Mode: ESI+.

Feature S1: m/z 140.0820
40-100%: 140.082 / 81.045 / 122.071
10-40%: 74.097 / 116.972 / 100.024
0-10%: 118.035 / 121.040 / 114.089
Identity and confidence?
The ion is C6H10N3O+. This ion alone may not settle the call. Estimated probability 0.90. Elutes at 18 s.
Peaks: 81.045 C4H5N2+ (C2H5NO lost); 122.071 C6H8N3+ (H2O lost); 140.082 C6H10N3O+ precursor

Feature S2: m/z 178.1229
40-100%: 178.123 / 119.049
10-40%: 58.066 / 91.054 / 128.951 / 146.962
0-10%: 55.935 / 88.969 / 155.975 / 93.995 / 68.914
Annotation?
The ion is C11H16NO+. Estimated probability 1.00. Elutes at 19 s.
Peaks: 58.066 C3H8N+; 91.054 C7H7+ (C4H9NO lost); 119.049 C8H7O+ (C3H9N lost); 178.123 C11H16NO+ precursor
Ranked candidates for C11H16NO [M]+: (2-formylphenyl)methyl-trimethylazanium, C[N+](C)(C)Cc1ccccc1C=O, p=0.30; trimethyl-(4-methylbenzoyl)azanium, Cc1ccc(C(=O)[N+](C)(C)C)cc1, p=0.17; (4-formylphenyl)methyl-trimethylazanium, C[N+](C)(C)Cc1ccc(C=O)cc1, p=0.05; trimethyl(phenacyl)azanium, C[N+](C)(C)CC(=O)c1ccccc1, p=0.05; (3-formylphenyl)methyl-trimethylazanium, C[N+](C)(C)Cc1cccc(C=O)c1, p=0.04; not listed, p=0.39

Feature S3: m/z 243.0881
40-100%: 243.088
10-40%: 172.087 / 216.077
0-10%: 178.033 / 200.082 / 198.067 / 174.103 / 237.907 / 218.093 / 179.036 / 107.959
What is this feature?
Best structure, with high confidence: lumichrome, Cc1cc2nc3[nH]c(=O)[nH]c(=O)c3nc2cc1C (C12H10N4O2, [M+H]+). Class: Pteridines and derivatives. Estimated probability 0.93. Elutes at 195 s.
Peaks: 172.087 C10H10N3+ (C2HNO2 lost); 198.067 C11H8N3O+ (CH3NO lost); 200.082 C11H10N3O+ (HNCO lost); 216.077 C11H10N3O2+ (HCN lost); 243.088 C12H11N4O2+ precursor
Ranked candidates for C12H10N4O2 [M+H]+: lumichrome, Cc1cc2nc3[nH]c(=O)[nH]c(=O)c3nc2cc1C, p=0.93; not listed, p=0.07

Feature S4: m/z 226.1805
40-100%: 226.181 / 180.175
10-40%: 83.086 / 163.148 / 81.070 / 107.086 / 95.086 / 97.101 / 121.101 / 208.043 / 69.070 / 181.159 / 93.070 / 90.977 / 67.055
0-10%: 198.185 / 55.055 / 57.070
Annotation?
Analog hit: FA 13:1;O2 | [M+H-H2O]+ | delta -0.9840 | +HN -O. That gives C13H24NO2+. Likely change: O replaced by NH (such as acid to amide). Treat the relationship as a lead only. Elutes at 260 s.
Peaks: 55.055 C4H7+; 57.070 C4H9+; 67.055 C5H7+; 69.070 C5H9+; 81.070 C6H9+; 83.086 C6H11+; 93.070 C7H9+; 95.086 C7H11+; 97.101 C7H13+; 107.086 C8H11+; 121.101 C9H13+; 163.148 C12H19+ (CH5NO2 lost); 180.175 C12H22N+ (CH2O2 lost); 181.159 C12H21O+ (CH3NO lost); 226.181 C13H24NO2+ precursor

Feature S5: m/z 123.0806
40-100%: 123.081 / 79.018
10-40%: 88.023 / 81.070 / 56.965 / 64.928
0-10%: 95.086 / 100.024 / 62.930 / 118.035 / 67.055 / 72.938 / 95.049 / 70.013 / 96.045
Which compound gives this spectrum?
Ion C8H11O+, likely [M+H]+ of C8H10O; structure open. Estimated probability 0.96. Elutes at 278 s.
Peaks: 67.055 C5H7+ (C3H4O lost); 79.018 C5H3O+ (C3H8 lost); 81.070 C6H9+ (C2H2O lost); 95.049 C6H7O+ (C2H4 lost); 95.086 C7H11+ (CO lost); 123.081 C8H11O+ precursor

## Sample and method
MS platform: Q Exactive
Run type: standard
Treatment: iron added
Data set: Cheese culture extracts 20190516
